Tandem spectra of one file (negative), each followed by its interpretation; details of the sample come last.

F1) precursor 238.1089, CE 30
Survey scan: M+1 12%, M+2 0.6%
> 68.985 5;
> 94.030 100 = C5H4NO-;
> 96.960 5;
> 124.040 4 = C6H6NO2-;
> 164.108 23 = C10H14NO- (loss of C2H2O3);
> 208.098 14 = C11H14NO3- (loss of CH2O);
> 238.109 9 = C12H16NO4- precursor
Which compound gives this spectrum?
Likely formula C12H17NO4 ([M-H]-, ion C12H16NO4-). RT = 554 s.
Chance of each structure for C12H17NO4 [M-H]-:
  1-(5-carboxypentyl)pyrraline, O=Cc1ccc(CO)n1CCCCCC(=O)O, p=17%
  2-[2-formyl-5-(hydroxymethyl)pyrrol-1-yl]hexanoic acid, CCCCC(C(=O)O)n1c(C=O)ccc1CO, p=6%
  CC(C)CC(C(=O)O)n1c(C=O)ccc1CO (in silico), p=5%
  not listed, p=72%

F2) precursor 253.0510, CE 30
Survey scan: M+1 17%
> 103.920 1;
> 209.061 1 = C14H9O2- (loss of CO2);
> 224.048 1 = C14H8O3-•;
> 225.055 1 = C14H9O3- (loss of CO);
> 253.051 100 = C15H9O4- precursor
Identity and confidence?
Likely formula C15H10O4 ([M-H]-, ion C15H9O4-). RT = 546 s.
Chance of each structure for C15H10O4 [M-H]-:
  Daidzein, O=c1c(-c2ccc(O)cc2)coc2cc(O)ccc12, p=17%
  rubiadin, Cc1c(O)cc2c(c1O)C(=O)c1ccccc1C2=O, p=8%
  1,3-dihydroxy-6-methylanthracene-9,10-dione, Cc1ccc2c(c1)C(=O)c1cc(O)cc(O)c1C2=O, p=3%
  2,4-dihydroxy-1-methylanthracene-9,10-dione, Cc1c(O)cc(O)c2c1C(=O)c1ccccc1C2=O, p=3%
  not listed, p=69%

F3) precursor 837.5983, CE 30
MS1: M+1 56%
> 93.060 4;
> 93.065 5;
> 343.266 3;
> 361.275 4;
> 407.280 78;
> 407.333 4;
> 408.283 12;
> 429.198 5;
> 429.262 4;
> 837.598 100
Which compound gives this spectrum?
Unknown. RT = 607 s

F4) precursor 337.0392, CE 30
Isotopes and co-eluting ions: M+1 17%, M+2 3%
> 79.957 7;
> 151.040 77 = C8H7O3-;
> 152.043 3;
> 257.082 43 = C15H13O4- (loss of SO3);
> 337.039 100 = C15H13O7S- precursor
What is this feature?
Likely formula C15H14O7S ([M-H]-, ion C15H13O7S-). RT = 550 s.
Chance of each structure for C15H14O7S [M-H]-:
  O=C(CCc1ccc(OS(=O)(=O)O)cc1)c1cc(O)ccc1O, p=13%
  O=C(CCc1ccc(OS(=O)(=O)O)cc1)c1ccc(O)cc1O (in silico), p=8%
  not listed, p=79%

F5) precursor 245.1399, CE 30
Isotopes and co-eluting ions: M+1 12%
> 59.014 19 = C2H3O2-;
> 165.129 6 = C11H17O- (loss of CH4O4);
> 183.139 30 = C11H19O2- (loss of CH2O3);
> 185.118 100 = C10H17O3- (loss of C2H4O2);
> 227.129 10 = C12H19O4- (loss of H2O);
> 245.140 75 = C12H21O5- precursor
Best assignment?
The ion is C12H21O5-. Class: Hydroxy acids and derivatives. RT = 541 s

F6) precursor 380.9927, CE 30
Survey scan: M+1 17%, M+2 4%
> 61.988 16;
> 121.030 4;
> 151.004 28;
> 178.998 17;
> 273.042 4;
> 301.035 100 = C15H9O7- (loss of SO3);
> 302.039 3;
> 380.992 46 = C15H9O10S- precursor
What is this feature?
The ion is C15H9O10S-. Class: Flavonoids. RT = 537 s

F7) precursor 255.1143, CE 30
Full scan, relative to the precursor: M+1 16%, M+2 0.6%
> 83.050 1 = C5H7O-;
> 120.046 1 = C7H6NO-;
> 134.061 4 = C8H8NO-;
> 159.056 3 = C9H7N2O- (loss of C6H8O);
> 193.124 1;
> 212.109 9 = C14H14NO- (loss of HNCO);
> 225.068 1 = C13H9N2O2- (loss of C2H6);
> 226.075 5 = C13H10N2O2-•;
> 228.104 1;
> 239.082 3 = C14H11N2O2- (loss of CH4);
> 240.090 14 = C14H12N2O2-•;
> 255.114 100 = C15H15N2O2- precursor
What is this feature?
The ion is C15H15N2O2-. RT = 545 s

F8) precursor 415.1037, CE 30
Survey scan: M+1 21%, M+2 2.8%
> 85.081 2;
> 96.960 4;
> 117.035 4 = C8H5O-;
> 149.024 4 = C8H5O3-;
> 269.045 4 = C15H9O5-;
> 281.047 4;
> 283.061 31 = C16H11O5-;
> 295.058 3;
> 311.028 2;
> 311.056 59 = C17H11O6-;
> 312.062 3;
> 314.041 2;
> 323.056 11 = C18H11O6- (loss of C3H8O3);
> 341.066 20 = C18H13O7- (loss of C3H6O2);
> 415.103 100 = C21H19O9- precursor
Best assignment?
The ion is C21H19O9-. Class: Flavonoids. RT = 601 s

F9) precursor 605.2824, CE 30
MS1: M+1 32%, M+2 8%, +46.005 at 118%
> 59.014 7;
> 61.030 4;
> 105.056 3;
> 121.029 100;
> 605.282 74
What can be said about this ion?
Unassigned. RT = 562 s

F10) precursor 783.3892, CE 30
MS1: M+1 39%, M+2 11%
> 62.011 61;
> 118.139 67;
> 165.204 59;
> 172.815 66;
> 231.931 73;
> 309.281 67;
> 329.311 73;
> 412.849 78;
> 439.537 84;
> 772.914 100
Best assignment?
No confident match or formula. RT = 587 s

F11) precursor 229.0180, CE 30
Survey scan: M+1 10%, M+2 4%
> 79.957 11;
> 80.965 5 = HO3S-;
> 149.061 100 = C9H9O2- (loss of SO3);
> 229.018 54 = C9H9O5S- precursor
Best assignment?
Likely formula C9H10O5S ([M-H]-, ion C9H9O5S-). Class: Organic sulfuric acids and derivatives. RT = 509 s.
Chance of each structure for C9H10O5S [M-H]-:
  [2-hydroxy-5-(prop-2-en-1-yl)phenyl]oxidanesulfonic acid, C=CCc1ccc(O)c(OS(=O)(=O)O)c1, p=15%
  4-allylpyrocatechol sulfate, C=CCc1ccc(OS(=O)(=O)O)c(O)c1, p=7%
  not listed, p=78%

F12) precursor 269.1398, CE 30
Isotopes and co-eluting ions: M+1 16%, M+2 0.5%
> 59.014 84 = C2H3O2-;
> 99.045 4 = C5H7O2-;
> 146.876 3;
> 154.161 3;
> 165.128 11 = C11H17O-;
> 167.933 3;
> 207.139 16 = C13H19O2- (loss of CH2O3);
> 209.118 26 = C12H17O3- (loss of C2H4O2);
> 213.932 3;
> 225.150 15 = C13H21O3- (loss of CO2);
> 251.128 10 = C14H19O4- (loss of H2O);
> 269.139 100 = C14H21O5- precursor
Which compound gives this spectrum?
The ion is C14H21O5-. RT = 588 s

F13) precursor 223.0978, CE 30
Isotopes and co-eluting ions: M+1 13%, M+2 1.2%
> 54.908 9;
> 59.014 100 = C2H3O2-;
> 135.118 19 = C10H15- (loss of C2O4);
> 151.128 10;
> 179.108 85 = C11H15O2- (loss of CO2)
Annotation?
Likely formula C12H16O4 ([M-H]-, ion C12H15O4-). RT = 600 s

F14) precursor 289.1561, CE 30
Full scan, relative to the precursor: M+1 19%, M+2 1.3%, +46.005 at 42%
> 96.960 5;
> 120.082 100 = C8H10N-;
> 121.085 4;
> 124.077 18 = C7H10NO-;
> 152.072 4 = C8H10NO2-;
> 164.072 28 = C9H10NO2-;
> 289.156 12 = C16H21N2O3- precursor
What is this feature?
Tentative composition C16H21N2O3-. RT = 586 s

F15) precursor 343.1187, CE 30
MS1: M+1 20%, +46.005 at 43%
> 61.055 1;
> 93.035 1 = C6H5O-;
> 109.029 2 = C6H5O2-;
> 121.029 3 = C7H5O2-;
> 122.037 6 = C7H6O2-•;
> 123.045 2 = C7H7O2-;
> 135.044 1;
> 147.045 3 = C9H7O2-;
> 152.828 1;
> 161.061 2 = C10H9O2-;
> 163.040 1 = C9H7O3-;
> 178.064 2 = C10H10O3-•;
> 193.051 2 = C10H9O4-;
> 253.088 3;
> 283.098 2 = C17H15O4- (loss of C2H4O2);
> 313.108 2 = C18H17O5- (loss of CH2O);
> 343.119 100 = C19H19O6- precursor
Annotation?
The ion is C19H19O6-. RT = 571 s

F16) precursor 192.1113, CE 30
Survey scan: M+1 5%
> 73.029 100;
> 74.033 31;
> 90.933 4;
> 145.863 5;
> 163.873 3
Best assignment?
Unassigned. RT = 590 s

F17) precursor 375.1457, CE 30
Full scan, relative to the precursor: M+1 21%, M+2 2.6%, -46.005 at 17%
> 59.014 10 = C2H3O2-;
> 121.030 5 = C7H5O2-;
> 162.068 3 = C10H10O2-•;
> 164.049 4 = C9H8O3-•;
> 165.056 5 = C9H9O3-;
> 179.072 5 = C10H11O3-;
> 259.097 4 = C15H15O4-;
> 271.097 29 = C16H15O4-;
> 283.098 8 = C17H15O4- (loss of C3H8O3);
> 285.114 5 = C17H17O4- (loss of C3H6O3);
> 301.108 11 = C17H17O5- (loss of C3H6O2);
> 313.109 10;
> 315.122 3 = C18H19O5- (loss of C2H4O2);
> 325.109 3 = C19H17O5- (loss of CH6O2);
> 343.121 10;
> 345.136 4;
> 357.134 7 = C20H21O6- (loss of H2O);
> 375.145 100 = C20H23O7- precursor
What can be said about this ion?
The ion is C20H23O7-. RT = 512 s

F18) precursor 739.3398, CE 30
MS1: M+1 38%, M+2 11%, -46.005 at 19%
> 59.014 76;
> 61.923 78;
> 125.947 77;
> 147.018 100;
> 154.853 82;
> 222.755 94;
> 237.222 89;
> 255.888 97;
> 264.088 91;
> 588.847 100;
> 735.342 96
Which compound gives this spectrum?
No confident match or formula. RT = 580 s

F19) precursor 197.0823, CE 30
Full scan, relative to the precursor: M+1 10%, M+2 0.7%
> 59.014 6 = C2H3O2-;
> 103.977 4;
> 111.044 5 = C6H7O2- (loss of C4H6O2);
> 140.951 9;
> 141.951 7;
> 152.904 5;
> 153.092 100 = C9H13O2- (loss of CO2);
> 154.095 5;
> 181.923 5;
> 197.081 7 = C10H13O4- precursor
Identity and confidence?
Likely formula C10H14O4 ([M-H]-, ion C10H13O4-). RT = 520 s.
Chance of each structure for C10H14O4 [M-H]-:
  Camphanic acid, CC12CCC(C(=O)O)(OC1=O)C2(C)C, p=6%
  not listed, p=94%

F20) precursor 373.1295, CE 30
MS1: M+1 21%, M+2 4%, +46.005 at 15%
> 134.037 14 = C8H6O2-•;
> 149.061 11 = C9H9O2-;
> 178.027 17 = C9H6O4-•;
> 193.051 100 = C10H9O4-;
> 373.132 4 = C20H21O7- precursor
Annotation?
Likely formula C20H22O7 ([M-H]-, ion C20H21O7-). Class: Cinnamic acids and derivatives. RT = 557 s

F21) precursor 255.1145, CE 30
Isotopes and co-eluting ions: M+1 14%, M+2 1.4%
> 67.968 16;
> 95.050 2 = C6H7O-;
> 134.061 4 = C8H8NO-;
> 142.981 2;
> 146.061 4 = C9H8NO-;
> 159.056 3 = C9H7N2O- (loss of C6H8O);
> 187.087 3 = C11H11N2O- (loss of C4H4O);
> 196.077 3 = C13H10NO- (loss of C2H5NO);
> 197.085 9 = C13H11NO-•;
> 212.109 52 = C14H14NO- (loss of HNCO);
> 213.927 2;
> 225.067 7 = C13H9N2O2- (loss of C2H6);
> 226.075 12 = C13H10N2O2-•;
> 227.118 6 = C14H15N2O- (loss of CO);
> 239.083 6 = C14H11N2O2- (loss of CH4);
> 240.090 52 = C14H12N2O2-•;
> 241.093 4;
> 255.114 100 = C15H15N2O2- precursor
What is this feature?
Likely formula C15H16N2O2 ([M-H]-, ion C15H15N2O2-). RT = 518 s

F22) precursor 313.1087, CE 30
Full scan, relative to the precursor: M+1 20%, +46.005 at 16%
> 64.937 1;
> 77.078 1;
> 81.035 1 = C5H5O-;
> 83.014 26 = C4H3O2-;
> 93.034 5 = C6H5O-;
> 100.030 1;
> 107.050 16 = C7H7O-;
> 121.029 15 = C7H5O2-;
> 191.071 9 = C11H11O3-;
> 303.154 2;
> 313.108 100 = C18H17O5- precursor
Annotation?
The ion is C18H17O5-. Class: Furanoid lignans. RT = 581 s

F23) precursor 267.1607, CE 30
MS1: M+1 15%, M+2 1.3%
> 86.080 1;
> 111.858 1;
> 113.061 1 = C6H9O2-;
> 115.077 5 = C6H11O2-;
> 151.076 1 = C9H11O2-;
> 152.084 16 = C9H12O2-•;
> 153.092 3 = C9H13O2-;
> 205.160 1 = C14H21O- (loss of CH2O3);
> 208.147 1;
> 211.844 1;
> 249.150 3 = C15H21O3- (loss of H2O);
> 252.136 3 = C14H20O4-•;
> 267.160 100 = C15H23O4- precursor
Identity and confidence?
Likely formula C15H24O4 ([M-H]-, ion C15H23O4-). Class: Prenol lipids. RT = 519 s.
Chance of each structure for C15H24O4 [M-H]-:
  CC1=CC(=O)CC(C)(C)C1(O)CCC(C)CC(=O)O, p=43%
  not listed, p=57%

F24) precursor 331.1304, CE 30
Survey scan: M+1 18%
> 59.014 4;
> 137.061 7 = C8H9O2-;
> 181.051 17 = C9H9O4-;
> 212.109 6 = C14H14NO-;
> 226.075 6;
> 239.082 3;
> 240.090 7;
> 255.114 100 = C15H15N2O2- (loss of C2H4O3);
> 256.118 5
Annotation?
Tentative composition C17H19N2O5-. RT = 548 s

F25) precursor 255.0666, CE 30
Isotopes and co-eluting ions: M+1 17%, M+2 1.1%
> 91.019 6;
> 119.050 8 = C8H7O-;
> 135.009 11;
> 149.024 91 = C8H5O3-;
> 150.028 3;
> 153.019 9 = C7H5O4-;
> 255.066 100 = C15H11O4- precursor
Annotation?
Neutral formula C15H12O4 ([M-H]-); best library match Dihydrodaidzein, SMILES O=C1c2ccc(O)cc2OCC1c1ccc(O)cc1. Compound class: Phenylpropanoids and polyketides / Isoflavonoids. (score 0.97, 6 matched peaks). RT = 556 s

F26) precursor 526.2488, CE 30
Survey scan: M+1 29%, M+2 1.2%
> 74.025 7 = C2H4NO2-;
> 96.960 88 = HO4S-;
> 446.292 10 = C26H40NO5- (loss of SO3);
> 526.248 100 = C26H40NO8S- precursor
What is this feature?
Likely formula C26H41NO8S ([M-H]-, ion C26H40NO8S-). Class: Steroids and steroid derivatives. RT = 561 s.
Chance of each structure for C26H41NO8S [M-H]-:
  CC(CCC(=O)NCC(=O)O)C1CCC2C3C(O)C=C4CC(OS(=O)(=O)O)CCC4(C)C3CCC12C, p=22%
  not listed, p=78%

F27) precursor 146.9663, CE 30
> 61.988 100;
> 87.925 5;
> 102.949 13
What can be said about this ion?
No annotation. RT = 510 s

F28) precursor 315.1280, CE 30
> 79.957 7;
> 95.952 13;
> 96.960 24 = HO4S-;
> 136.992 1;
> 141.957 1;
> 152.987 1;
> 218.062 2;
> 219.070 1 = C9H15O4S- (loss of C6H8O);
> 232.078 1;
> 287.132 1 = C14H23O4S- (loss of CO);
> 315.128 100 = C15H23O5S- precursor
What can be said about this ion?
Likely formula C15H24O5S ([M-H]-, ion C15H23O5S-). RT = 509 s

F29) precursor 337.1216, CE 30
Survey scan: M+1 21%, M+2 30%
> 151.039 4 = C8H7O3-;
> 253.123 11 = C17H17O2- (loss of CH5ClO2);
> 257.080 3;
> 301.144 100 = C18H21O4- (loss of HCl);
> 302.148 5;
> 337.121 6 = C18H22ClO4- precursor
Best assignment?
The ion is C18H22ClO4-. RT = 557 s.
Chance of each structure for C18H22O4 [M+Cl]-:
  Nordihydroguaiaretic acid, CC(Cc1ccc(O)c(O)c1)C(C)Cc1ccc(O)c(O)c1, p=34%
  6-Ketoestriol, CC12CCC3c4ccc(O)cc4C(=O)CC3C1CC(O)C2O, p=7%
  not listed, p=59%

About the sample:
MS platform: Thermo Scientific Q Exactive Plus
